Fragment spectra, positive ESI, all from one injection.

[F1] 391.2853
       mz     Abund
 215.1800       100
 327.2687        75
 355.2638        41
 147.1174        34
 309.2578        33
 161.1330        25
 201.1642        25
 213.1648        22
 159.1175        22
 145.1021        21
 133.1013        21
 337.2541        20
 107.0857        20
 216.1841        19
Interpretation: 12-Ketolithocholic acid, C24H38O4, [M+H]+, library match (level 2). SMILES C12CCC3CC(O)CCC3(C)C1CC(=O)C1(C)C(C(C)CCC(=O)O)CCC21. (Lipids and lipid-like molecules / Steroids and steroid derivatives). Retention time: 331 s.
Peak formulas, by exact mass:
m/z 107.0857 C8H11+
m/z 133.1013 C10H13+
m/z 145.1021 C11H13+
m/z 147.1174 C11H15+
m/z 159.1175 C12H15+
m/z 161.1330 C12H17+
m/z 201.1642 C15H21+ (C9H18O4 lost)
m/z 213.1648 C16H21+ (C8H18O4 lost)
m/z 215.1800 C16H23+ (C8H16O4 lost)
m/z 309.2578 C23H33+ (CH6O4 lost)
m/z 327.2687 C23H35O+ (CH2O2 + H2O lost)
m/z 337.2541 C24H33O+ (3 H2O lost)
m/z 355.2638 C24H35O2+ (2 H2O lost)

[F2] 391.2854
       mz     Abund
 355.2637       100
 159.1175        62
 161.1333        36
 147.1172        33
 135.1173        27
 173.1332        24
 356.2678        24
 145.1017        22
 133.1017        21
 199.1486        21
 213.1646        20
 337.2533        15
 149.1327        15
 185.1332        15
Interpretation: C24H39O4+; most likely C24H38O4 as [M+H]+. No structure assigned. Likely class: Steroids and steroid derivatives. Retention time: 295 s.
Peak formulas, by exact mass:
m/z 133.1017 C10H13+
m/z 135.1173 C10H15+
m/z 145.1017 C11H13+
m/z 147.1172 C11H15+
m/z 149.1327 C11H17+
m/z 159.1175 C12H15+
m/z 161.1333 C12H17+
m/z 173.1332 C13H17+
m/z 185.1332 C14H17+
m/z 199.1486 C15H19+ (C9H20O4 lost)
m/z 213.1646 C16H21+ (C8H18O4 lost)
m/z 337.2533 C24H33O+ (3 H2O lost)
m/z 355.2637 C24H35O2+ (2 H2O lost)
Possible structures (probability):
CC(CCC(=O)O)C1CCC2C3CC(=O)C4CC(O)CCC4(C)C3CCC12C as [M+H]+ (16%)
3beta,7beta-Dihydroxychol-5-en-24-oic Acid, CC(CCC(=O)O)C1CCC2C3C(O)C=C4CC(O)CCC4(C)C3CCC12C as [M+H]+ (6%)
Muricholic acid, CC(CCC(=O)O)C1CCC2C3C(O)C(O)C4CC(O)CCC4(C)C3CCC12C as [M+H-H2O]+ (4%)
12alpha-hydroxy-3-oxo-5beta-cholan-24-oate, CC(CCC(=O)O)C1CCC2C3CCC4CC(=O)CCC4(C)C3CC(O)C12C as [M+H]+ (4%)
other (70%)

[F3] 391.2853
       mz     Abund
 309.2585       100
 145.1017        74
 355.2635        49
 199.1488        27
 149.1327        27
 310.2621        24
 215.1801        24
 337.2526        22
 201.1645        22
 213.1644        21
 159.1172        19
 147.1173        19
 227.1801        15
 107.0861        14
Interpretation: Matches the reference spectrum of 12-Ketolithocholic acid. Formula C24H38O4, ion [M+H]+, structure CC(CCC(=O)O)C1CCC2C3CCC4CC(O)CCC4(C)C3CC(=O)C12C. Compound class: Steroids and steroid derivatives. Retention time: 346 s.
Peak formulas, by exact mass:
m/z 107.0861 C8H11+
m/z 145.1017 C11H13+
m/z 147.1173 C11H15+
m/z 149.1327 C11H17+
m/z 159.1172 C12H15+
m/z 199.1488 C15H19+ (C9H20O4 lost)
m/z 201.1645 C15H21+ (C9H18O4 lost)
m/z 213.1644 C16H21+ (C8H18O4 lost)
m/z 215.1801 C16H23+ (C8H16O4 lost)
m/z 227.1801 C17H23+ (C7H16O4 lost)
m/z 309.2585 C23H33+ (CH6O4 lost)
m/z 337.2526 C24H33O+ (3 H2O lost)
m/z 355.2635 C24H35O2+ (2 H2O lost)

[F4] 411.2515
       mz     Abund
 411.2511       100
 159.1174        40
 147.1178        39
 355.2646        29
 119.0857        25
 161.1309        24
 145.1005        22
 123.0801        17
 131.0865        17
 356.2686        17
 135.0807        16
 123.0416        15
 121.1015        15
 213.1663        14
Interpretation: Composition C24H36NaO4+; not identified further. Retention time: 350 s.
Peak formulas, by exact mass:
m/z 119.0857 C9H11+
m/z 121.1015 C9H13+
m/z 123.0801 C8H11O+
m/z 131.0865 C10H11+
m/z 135.0807 C9H11O+
m/z 147.1178 C11H15+
m/z 159.1174 C12H15+
m/z 411.2511 C24H36NaO4+ (precursor)

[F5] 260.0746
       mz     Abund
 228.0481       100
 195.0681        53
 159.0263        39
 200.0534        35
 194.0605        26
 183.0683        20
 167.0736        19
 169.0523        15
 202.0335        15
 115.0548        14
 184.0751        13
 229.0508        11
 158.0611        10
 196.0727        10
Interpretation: Composition C14H14NO2S+; not identified further. Retention time: 350 s.
Peak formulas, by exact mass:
m/z 115.0548 C9H7+ (C5H7NO2S lost)
m/z 158.0611 C10H8NO+ (C4H6OS lost)
m/z 159.0263 C10H7S+ (C4H7NO2 lost)
m/z 167.0736 C12H9N+•
m/z 169.0523 C11H7NO+•
m/z 183.0683 C12H9NO+•
m/z 194.0605 C13H8NO+ (CH6OS lost)
m/z 195.0681 C13H9NO+•
m/z 200.0534 C12H10NS+ (C2H4O2 lost)
m/z 202.0335 C11H8NOS+ (C3H6O lost)
m/z 228.0481 C13H10NOS+ (CH4O lost)

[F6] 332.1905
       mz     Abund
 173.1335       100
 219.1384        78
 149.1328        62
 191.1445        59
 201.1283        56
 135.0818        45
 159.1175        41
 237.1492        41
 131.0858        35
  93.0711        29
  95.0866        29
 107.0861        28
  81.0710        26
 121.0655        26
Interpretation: Composition C16H30NO4S+; not identified further. Retention time: 252 s.
Peak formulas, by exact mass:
m/z 81.0710 C6H9+
m/z 93.0711 C7H9+
m/z 95.0866 C7H11+
m/z 107.0861 C8H11+
m/z 121.0655 C8H9O+
m/z 131.0858 C10H11+
m/z 135.0818 C9H11O+ (C7H19NO3S lost)
m/z 149.1328 C11H17+ (C5H13NO4S lost)
m/z 159.1175 C12H15+ (C4H15NO4S lost)
m/z 173.1335 C13H17+ (C3H13NO4S lost)
m/z 191.1445 C13H19O+ (C3H11NO3S lost)
m/z 201.1283 C14H17O+ (C2H13NO3S lost)
m/z 219.1384 C14H19O2+ (C2H11NO2S lost)
m/z 237.1492 C14H21O3+ (C2H9NOS lost)

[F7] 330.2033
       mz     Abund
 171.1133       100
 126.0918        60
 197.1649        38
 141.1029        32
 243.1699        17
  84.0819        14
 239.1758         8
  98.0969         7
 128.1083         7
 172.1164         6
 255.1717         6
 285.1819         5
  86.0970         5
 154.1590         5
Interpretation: Composition C15H28N3O5+; not identified further. Retention time: 247 s.
Peak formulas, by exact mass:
m/z 84.0819 C5H10N+
m/z 86.0970 C5H12N+
m/z 98.0969 C6H12N+
m/z 126.0918 C7H12NO+
m/z 128.1083 C7H14NO+
m/z 141.1029 C7H13N2O+ (C8H15NO4 lost)
m/z 154.1590 C10H20N+ (C5H8N2O5 lost)
m/z 171.1133 C8H15N2O2+ (C7H13NO3 lost)
m/z 197.1649 C11H21N2O+ (C4H7NO4 lost)
m/z 239.1758 C13H23N2O2+ (C2H5NO3 lost)
m/z 255.1717 C13H23N2O3+ (C2H5NO2 lost)
m/z 285.1819 C14H25N2O4+ (CH3NO lost)

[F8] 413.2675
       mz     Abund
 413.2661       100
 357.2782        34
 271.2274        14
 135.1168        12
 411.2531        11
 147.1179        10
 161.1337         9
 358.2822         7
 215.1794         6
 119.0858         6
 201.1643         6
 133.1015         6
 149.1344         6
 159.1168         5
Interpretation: Level 3: related to the [M+Na]+ ion of Deoxycholic acid, CC(CCC(=O)O)C1CCC2C3CCC4CC(O)CCC4(C)C3CC(O)C12C, with -H2 (-2.0157 Da). Likely C24H38O4, observed as [M+Na]+. The scaffold is a hypothesis. Retention time: 336 s.
Peak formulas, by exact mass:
m/z 119.0858 C9H11+
m/z 133.1015 C10H13+
m/z 135.1168 C10H15+
m/z 147.1179 C11H15+
m/z 159.1168 C12H15+
m/z 161.1337 C12H17+
m/z 201.1643 C15H21+
m/z 215.1794 C16H23+ (C8H15NaO4 lost)
m/z 357.2782 C22H38NaO2+ (C2O2 lost)
m/z 413.2661 C24H38NaO4+ (precursor)

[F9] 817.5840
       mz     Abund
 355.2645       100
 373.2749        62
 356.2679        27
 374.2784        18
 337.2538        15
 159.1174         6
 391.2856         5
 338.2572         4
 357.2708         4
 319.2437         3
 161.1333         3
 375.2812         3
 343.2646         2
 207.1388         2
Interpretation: Composition C48H81O10+; not identified further. Likely class: Steroids and steroid derivatives. Retention time: 297 s.
Peak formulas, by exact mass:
m/z 159.1174 C12H15+
m/z 337.2538 C24H33O+
m/z 355.2645 C24H35O2+
m/z 373.2749 C24H37O3+
m/z 391.2856 C24H39O4+
Possible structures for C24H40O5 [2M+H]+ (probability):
cholic acid, CC(CCC(=O)O)C1CCC2C3C(O)CC4CC(O)CCC4(C)C3CC(O)C12C (30%)
other (70%)

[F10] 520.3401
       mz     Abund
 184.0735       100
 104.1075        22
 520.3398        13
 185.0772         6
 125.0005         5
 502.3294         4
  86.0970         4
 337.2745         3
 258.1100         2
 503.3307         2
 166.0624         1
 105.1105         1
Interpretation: Lipid: LPC 18:2 (C26H50NO7P, [M+H]+). Double-bond position and branching are not determined. Retention time: 386 s.
Peak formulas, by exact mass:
m/z 86.0970 C5H12N+
m/z 104.1075 C5H14NO+
m/z 125.0005 C2H6O4P+
m/z 184.0735 C5H15NO4P+
m/z 502.3294 C26H49NO6P+ (H2O lost)
m/z 520.3398 C26H51NO7P+ (precursor)

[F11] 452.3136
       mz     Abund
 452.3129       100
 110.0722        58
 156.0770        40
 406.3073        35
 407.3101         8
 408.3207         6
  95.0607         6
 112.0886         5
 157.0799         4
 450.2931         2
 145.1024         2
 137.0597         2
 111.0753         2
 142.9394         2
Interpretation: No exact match. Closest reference: FA 18:2 amide of histidine ([M+H]+ 418.3064), shifted by +34.0055 (+H2O2). Ion C24H42N3O5+, neutral C24H41N3O5. The scaffold is a hypothesis. Retention time: 265 s.
Peak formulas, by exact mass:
m/z 95.0607 C5H7N2+
m/z 110.0722 C5H8N3+
m/z 156.0770 C6H10N3O2+
m/z 406.3073 C23H40N3O3+ (CH2O2 lost)
m/z 452.3129 C24H42N3O5+ (precursor)

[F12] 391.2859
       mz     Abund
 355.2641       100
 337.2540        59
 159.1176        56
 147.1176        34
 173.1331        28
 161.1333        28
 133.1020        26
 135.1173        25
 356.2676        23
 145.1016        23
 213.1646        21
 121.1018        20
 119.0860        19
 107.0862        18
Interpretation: C24H39O4+; most likely C24H38O4 as [M+H]+. No structure assigned. Likely class: Steroids and steroid derivatives. Retention time: 297 s.
Peak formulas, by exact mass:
m/z 107.0862 C8H11+
m/z 119.0860 C9H11+
m/z 121.1018 C9H13+
m/z 133.1020 C10H13+
m/z 135.1173 C10H15+
m/z 145.1016 C11H13+
m/z 147.1176 C11H15+
m/z 159.1176 C12H15+
m/z 161.1333 C12H17+
m/z 173.1331 C13H17+
m/z 213.1646 C16H21+ (C8H18O4 lost)
m/z 337.2540 C24H33O+ (3 H2O lost)
m/z 355.2641 C24H35O2+ (2 H2O lost)
Possible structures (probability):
CC(CCC(=O)O)C1CCC2C3CC(=O)C4CC(O)CCC4(C)C3CCC12C as [M+H]+ (16%)
3beta,7beta-Dihydroxychol-5-en-24-oic Acid, CC(CCC(=O)O)C1CCC2C3C(O)C=C4CC(O)CCC4(C)C3CCC12C as [M+H]+ (6%)
Muricholic acid, CC(CCC(=O)O)C1CCC2C3C(O)C(O)C4CC(O)CCC4(C)C3CCC12C as [M+H-H2O]+ (4%)
12alpha-hydroxy-3-oxo-5beta-cholan-24-oate, CC(CCC(=O)O)C1CCC2C3CCC4CC(=O)CCC4(C)C3CC(O)C12C as [M+H]+ (4%)
other (70%)

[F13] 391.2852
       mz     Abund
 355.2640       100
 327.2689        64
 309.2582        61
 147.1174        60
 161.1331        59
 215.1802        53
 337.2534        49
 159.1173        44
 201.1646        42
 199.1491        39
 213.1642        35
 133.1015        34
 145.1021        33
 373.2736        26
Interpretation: [M+H]+, C24H38O4, CC(CCC(=O)O)C1CCC2C3CCC4CC(O)CCC4(C)C3CC(=O)C12C, 12-Ketolithocholic acid [level 2]. Belongs to Steroids and steroid derivatives. Retention time: 335 s.
Peak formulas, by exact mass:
m/z 133.1015 C10H13+
m/z 145.1021 C11H13+
m/z 147.1174 C11H15+
m/z 159.1173 C12H15+
m/z 161.1331 C12H17+
m/z 199.1491 C15H19+ (C9H20O4 lost)
m/z 201.1646 C15H21+ (C9H18O4 lost)
m/z 213.1642 C16H21+ (C8H18O4 lost)
m/z 215.1802 C16H23+ (C8H16O4 lost)
m/z 309.2582 C23H33+ (CH6O4 lost)
m/z 327.2689 C23H35O+ (CH2O2 + H2O lost)
m/z 337.2534 C24H33O+ (3 H2O lost)
m/z 355.2640 C24H35O2+ (2 H2O lost)

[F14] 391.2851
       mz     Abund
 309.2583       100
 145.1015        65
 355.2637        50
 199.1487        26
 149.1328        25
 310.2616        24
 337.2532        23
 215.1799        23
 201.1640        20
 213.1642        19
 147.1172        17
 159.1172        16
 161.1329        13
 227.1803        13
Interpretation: 12-Ketolithocholic acid, C24H38O4, [M+H]+, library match (level 2). SMILES CC(CCC(=O)O)C1CCC2C3CCC4CC(O)CCC4(C)C3CC(=O)C12C. Retention time: 345 s.
Peak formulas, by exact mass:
m/z 145.1015 C11H13+
m/z 147.1172 C11H15+
m/z 149.1328 C11H17+
m/z 159.1172 C12H15+
m/z 161.1329 C12H17+
m/z 199.1487 C15H19+ (C9H20O4 lost)
m/z 201.1640 C15H21+ (C9H18O4 lost)
m/z 213.1642 C16H21+ (C8H18O4 lost)
m/z 215.1799 C16H23+ (C8H16O4 lost)
m/z 227.1803 C17H23+ (C7H16O4 lost)
m/z 309.2583 C23H33+ (CH6O4 lost)
m/z 337.2532 C24H33O+ (3 H2O lost)
m/z 355.2637 C24H35O2+ (2 H2O lost)

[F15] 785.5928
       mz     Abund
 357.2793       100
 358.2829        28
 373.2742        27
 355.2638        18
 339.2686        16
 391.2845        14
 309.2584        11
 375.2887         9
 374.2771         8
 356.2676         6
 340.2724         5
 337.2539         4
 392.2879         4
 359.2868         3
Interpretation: Composition C48H81O8+; not identified further. Likely class: Steroids and steroid derivatives. Retention time: 343 s.
Peak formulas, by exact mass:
m/z 309.2584 C23H33+
m/z 337.2539 C24H33O+
m/z 339.2686 C24H35O+
m/z 355.2638 C24H35O2+
m/z 357.2793 C24H37O2+
m/z 373.2742 C24H37O3+
m/z 391.2845 C24H39O4+
Possible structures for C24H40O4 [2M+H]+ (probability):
Deoxycholic acid, CC(CCC(=O)O)C1CCC2C3CCC4CC(O)CCC4(C)C3CC(O)C12C (30%)
ChenoDeoxyCholic acid, CC(CCC(=O)O)C1CCC2C3C(O)CC4CC(O)CCC4(C)C3CCC12C (13%)
Hyodeoxycholic acid, CC(CCC(=O)O)C1CCC2C3CC(O)C4CC(O)CCC4(C)C3CCC12C (5%)
CC(CCC(=O)O)C1CCC2C3CCC4CC(O)CCC4(C)C3C(O)CC12C (4%)
1beta,3alpha-Dihydroxy-5beta-cholan-24-oic Acid, CC(CCC(=O)O)C1CCC2C3CCC4CC(O)CC(O)C4(C)C3CCC12C (3%)
other (45%)

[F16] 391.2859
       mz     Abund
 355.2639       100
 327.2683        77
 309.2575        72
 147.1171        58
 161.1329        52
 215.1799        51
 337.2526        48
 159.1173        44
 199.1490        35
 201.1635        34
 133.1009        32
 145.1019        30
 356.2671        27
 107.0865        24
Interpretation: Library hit: 12-Ketolithocholic acid; C24H38O4; [M+H]+; CC(CCC(=O)O)C1CCC2C3CCC4CC(O)CCC4(C)C3CC(=O)C12C. Retention time: 334 s.
Peak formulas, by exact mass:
m/z 107.0865 C8H11+
m/z 133.1009 C10H13+
m/z 145.1019 C11H13+
m/z 147.1171 C11H15+
m/z 159.1173 C12H15+
m/z 161.1329 C12H17+
m/z 199.1490 C15H19+ (C9H20O4 lost)
m/z 201.1635 C15H21+ (C9H18O4 lost)
m/z 215.1799 C16H23+ (C8H16O4 lost)
m/z 327.2683 C23H35O+ (CH2O2 + H2O lost)
m/z 337.2526 C24H33O+ (3 H2O lost)
m/z 355.2639 C24H35O2+ (2 H2O lost)

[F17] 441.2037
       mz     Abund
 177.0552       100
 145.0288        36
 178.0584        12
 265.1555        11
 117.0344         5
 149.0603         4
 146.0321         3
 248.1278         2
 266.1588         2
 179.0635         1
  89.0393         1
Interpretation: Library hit: Diferuloyl putrescine; C24H28N2O6; [M+H]+; O(C)c1cc(C=CC(=O)NCCCCNC(=O)C=Cc2ccc(O)c(OC)c2)ccc1O. Retention time: 254 s.
Peak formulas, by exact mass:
m/z 117.0344 C8H5O+
m/z 145.0288 C9H5O2+
m/z 149.0603 C9H9O2+ from *C=Cc1ccc(O)c(OC)c1
m/z 177.0552 C10H9O3+ feruloyl acylium
m/z 265.1555 C14H21N2O3+ from *NCCCCNC(=O)C=Cc1ccc(O)c(OC)c1

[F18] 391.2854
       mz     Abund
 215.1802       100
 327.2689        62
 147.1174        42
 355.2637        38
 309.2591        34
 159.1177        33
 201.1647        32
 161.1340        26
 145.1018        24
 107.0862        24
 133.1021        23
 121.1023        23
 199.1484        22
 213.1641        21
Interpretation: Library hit: 12-Ketolithocholic acid; C24H38O4; [M+H]+; CC(CCC(=O)O)C1CCC2C3CCC4CC(O)CCC4(C)C3CC(=O)C12C. Belongs to Lipids and lipid-like molecules > Steroids and steroid derivatives. Retention time: 332 s.
Peak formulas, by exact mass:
m/z 107.0862 C8H11+
m/z 121.1023 C9H13+
m/z 133.1021 C10H13+
m/z 145.1018 C11H13+
m/z 147.1174 C11H15+
m/z 159.1177 C12H15+
m/z 161.1340 C12H17+
m/z 199.1484 C15H19+ (C9H20O4 lost)
m/z 201.1647 C15H21+ (C9H18O4 lost)
m/z 213.1641 C16H21+ (C8H18O4 lost)
m/z 215.1802 C16H23+ (C8H16O4 lost)
m/z 309.2591 C23H33+ (CH6O4 lost)
m/z 327.2689 C23H35O+ (CH2O2 + H2O lost)
m/z 355.2637 C24H35O2+ (2 H2O lost)

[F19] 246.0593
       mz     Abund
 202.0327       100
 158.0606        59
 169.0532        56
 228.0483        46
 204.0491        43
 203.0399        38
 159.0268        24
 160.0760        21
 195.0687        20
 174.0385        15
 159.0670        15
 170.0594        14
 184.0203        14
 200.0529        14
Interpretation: Composition C13H12NO2S+; not identified further. Retention time: 275 s.
Peak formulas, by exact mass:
m/z 158.0606 C10H8NO+ (C3H4OS lost)
m/z 159.0268 C10H7S+ (C3H5NO2 lost)
m/z 160.0760 C10H10NO+ (C3H2OS lost)
m/z 169.0532 C11H7NO+•
m/z 174.0385 C10H8NS+ (C3H4O2 lost)
m/z 195.0687 C13H9NO+•
m/z 200.0529 C12H10NS+ (CH2O2 lost)
m/z 202.0327 C11H8NOS+ (C2H4O lost)
m/z 203.0399 C11H9NOS+•
m/z 204.0491 C11H10NOS+ (C2H2O lost)
m/z 228.0483 C13H10NOS+ (H2O lost)

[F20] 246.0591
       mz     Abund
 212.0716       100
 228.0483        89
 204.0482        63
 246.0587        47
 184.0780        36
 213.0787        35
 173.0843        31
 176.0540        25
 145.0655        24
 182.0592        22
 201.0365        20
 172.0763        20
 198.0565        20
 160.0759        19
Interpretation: C13H12NO2S+; most likely C13H11NO2S as [M+H]+. No structure assigned. Retention time: 257 s.
Peak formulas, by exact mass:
m/z 145.0655 C10H9O+ (C3H3NOS lost)
m/z 160.0759 C10H10NO+ (C3H2OS lost)
m/z 172.0763 C11H10NO+ (C2H2OS lost)
m/z 173.0843 C11H11NO+•
m/z 176.0540 C10H10NS+ (C3H2O2 lost)
m/z 198.0565 C12H8NO2+ (CH4S lost)
m/z 204.0482 C11H10NOS+ (C2H2O lost)
m/z 212.0716 C13H10NO2+ (H2S lost)
m/z 213.0787 C13H11NO2+•
m/z 228.0483 C13H10NOS+ (H2O lost)
m/z 246.0587 C13H12NO2S+ (precursor)

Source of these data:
Organism: Mus musculus
MS platform: maXis
Preparation in this study: Fecal samples extracted with methanol; C18 reversed-phase UHPLC, Bruker maXis Impact, positive polarity LC-MS/MS.
Extract: methanol
Method: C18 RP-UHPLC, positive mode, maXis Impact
Material: feces
Dataset: SEED Mouse Fecal
Tags: mouse, fecal, SEED
